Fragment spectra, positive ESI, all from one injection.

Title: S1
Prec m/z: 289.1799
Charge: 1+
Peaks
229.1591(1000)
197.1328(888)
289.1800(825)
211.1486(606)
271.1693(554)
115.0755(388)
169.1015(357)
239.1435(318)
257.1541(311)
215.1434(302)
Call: The ion is C18H25O3+. Elutes at 8.9 min.
Annotated peaks: 115.0755 C6H11O2+ | 169.1015 C13H13+ | 197.1328 C15H17+ loss of C3H8O3 | 211.1486 C16H19+ loss of C2H6O3 | 215.1434 C15H19O+ loss of C3H6O2 | 229.1591 C16H21O+ loss of C2H4O2 | 239.1435 C17H19O+ loss of CH6O2 | 257.1541 C17H21O2+ loss of CH4O | 271.1693 C18H23O2+ loss of H2O | 289.1800 precursor

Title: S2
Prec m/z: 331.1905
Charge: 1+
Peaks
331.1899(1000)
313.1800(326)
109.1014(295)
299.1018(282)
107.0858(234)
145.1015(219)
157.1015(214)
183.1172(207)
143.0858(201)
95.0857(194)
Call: The ion is C20H27O4+. Elutes at 9.0 min.
Annotated peaks: 95.0857 C7H11+ | 107.0858 C8H11+ | 109.1014 C8H13+ | 143.0858 C11H11+ | 145.1015 C11H13+ | 157.1015 C12H13+ | 183.1172 C14H15+ | 313.1800 C20H25O3+ loss of H2O | 331.1899 precursor

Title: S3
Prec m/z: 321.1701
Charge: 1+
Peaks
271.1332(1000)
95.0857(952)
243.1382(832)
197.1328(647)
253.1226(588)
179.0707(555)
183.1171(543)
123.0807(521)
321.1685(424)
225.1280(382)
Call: The ion is C18H25O5+. Elutes at 9.0 min.
Annotated peaks: 95.0857 C7H11+ | 123.0807 C8H11O+ | 179.0707 C10H11O3+ | 183.1171 C14H15+ | 197.1328 C15H17+ | 225.1280 C16H17O+ loss of C2H8O4 | 243.1382 C16H19O2+ loss of C2H6O3 | 253.1226 C17H17O2+ loss of CH8O3 | 271.1332 C17H19O3+ loss of CH6O2 | 321.1685 precursor

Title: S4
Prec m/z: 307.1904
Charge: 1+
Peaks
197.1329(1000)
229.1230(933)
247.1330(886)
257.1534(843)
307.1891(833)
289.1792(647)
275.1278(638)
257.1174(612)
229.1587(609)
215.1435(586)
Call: The ion is C18H27O4+. Elutes at 9.0 min.
Annotated peaks: 197.1329 C15H17+ | 215.1435 C15H19O+ loss of C3H8O3 | 229.1230 C15H17O2+ loss of C3H10O2 | 229.1587 C16H21O+ loss of C2H6O3 | 247.1330 C15H19O3+ loss of C3H8O | 257.1534 C17H21O2+ loss of CH6O2 | 289.1792 C18H25O3+ loss of H2O | 307.1891 precursor

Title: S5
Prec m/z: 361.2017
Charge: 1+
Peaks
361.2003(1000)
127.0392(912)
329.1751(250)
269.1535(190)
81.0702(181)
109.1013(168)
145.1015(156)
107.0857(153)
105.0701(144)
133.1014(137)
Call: The ion is C21H29O5+. Elutes at 9.0 min.
Annotated peaks: 81.0702 C6H9+ | 105.0701 C8H9+ | 107.0857 C8H11+ | 109.1013 C8H13+ | 127.0392 C6H7O3+ | 133.1014 C10H13+ | 145.1015 C11H13+ | 269.1535 C18H21O2+ loss of C3H8O3 | 329.1751 C20H25O4+ loss of CH4O | 361.2003 precursor

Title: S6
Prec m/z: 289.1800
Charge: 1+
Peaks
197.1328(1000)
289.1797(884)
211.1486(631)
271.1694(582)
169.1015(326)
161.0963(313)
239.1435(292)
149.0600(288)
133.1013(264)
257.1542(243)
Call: The ion is C18H25O3+. Elutes at 9.0 min.
Annotated peaks: 133.1013 C10H13+ | 149.0600 C9H9O2+ | 161.0963 C11H13O+ | 169.1015 C13H13+ | 197.1328 C15H17+ loss of C3H8O3 | 211.1486 C16H19+ loss of C2H6O3 | 239.1435 C17H19O+ loss of CH6O2 | 257.1542 C17H21O2+ loss of CH4O | 271.1694 C18H23O2+ loss of H2O | 289.1797 precursor

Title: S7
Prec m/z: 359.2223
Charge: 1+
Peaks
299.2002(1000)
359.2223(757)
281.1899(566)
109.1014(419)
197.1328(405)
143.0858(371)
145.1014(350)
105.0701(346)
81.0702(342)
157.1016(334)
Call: The ion is C22H31O4+. Elutes at 9.0 min.
Annotated peaks: 81.0702 C6H9+ | 105.0701 C8H9+ | 109.1014 C8H13+ | 143.0858 C11H11+ | 145.1014 C11H13+ | 157.1016 C12H13+ | 197.1328 C15H17+ | 281.1899 C20H25O+ loss of C2H6O3 | 299.2002 C20H27O2+ loss of C2H4O2 | 359.2223 precursor

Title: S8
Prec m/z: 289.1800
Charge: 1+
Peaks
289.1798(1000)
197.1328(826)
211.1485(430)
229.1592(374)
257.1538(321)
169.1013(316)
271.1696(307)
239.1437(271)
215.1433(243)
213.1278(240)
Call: The ion is C18H25O3+. Elutes at 9.1 min.
Annotated peaks: 169.1013 C13H13+ | 197.1328 C15H17+ loss of C3H8O3 | 211.1485 C16H19+ loss of C2H6O3 | 213.1278 C15H17O+ loss of C3H8O2 | 215.1433 C15H19O+ loss of C3H6O2 | 229.1592 C16H21O+ loss of C2H4O2 | 239.1437 C17H19O+ loss of CH6O2 | 257.1538 C17H21O2+ loss of CH4O | 271.1696 C18H23O2+ loss of H2O | 289.1798 precursor

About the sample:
Source given for the study: environmental samples
Acquired on: Q Exactive
Study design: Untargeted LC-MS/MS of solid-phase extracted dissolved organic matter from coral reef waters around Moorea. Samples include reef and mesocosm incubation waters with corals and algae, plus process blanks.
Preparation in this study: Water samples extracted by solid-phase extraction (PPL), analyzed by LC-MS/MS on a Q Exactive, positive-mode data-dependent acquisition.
Setting: coral reef, Moorea
Extract: solid-phase extraction (PPL)
Material: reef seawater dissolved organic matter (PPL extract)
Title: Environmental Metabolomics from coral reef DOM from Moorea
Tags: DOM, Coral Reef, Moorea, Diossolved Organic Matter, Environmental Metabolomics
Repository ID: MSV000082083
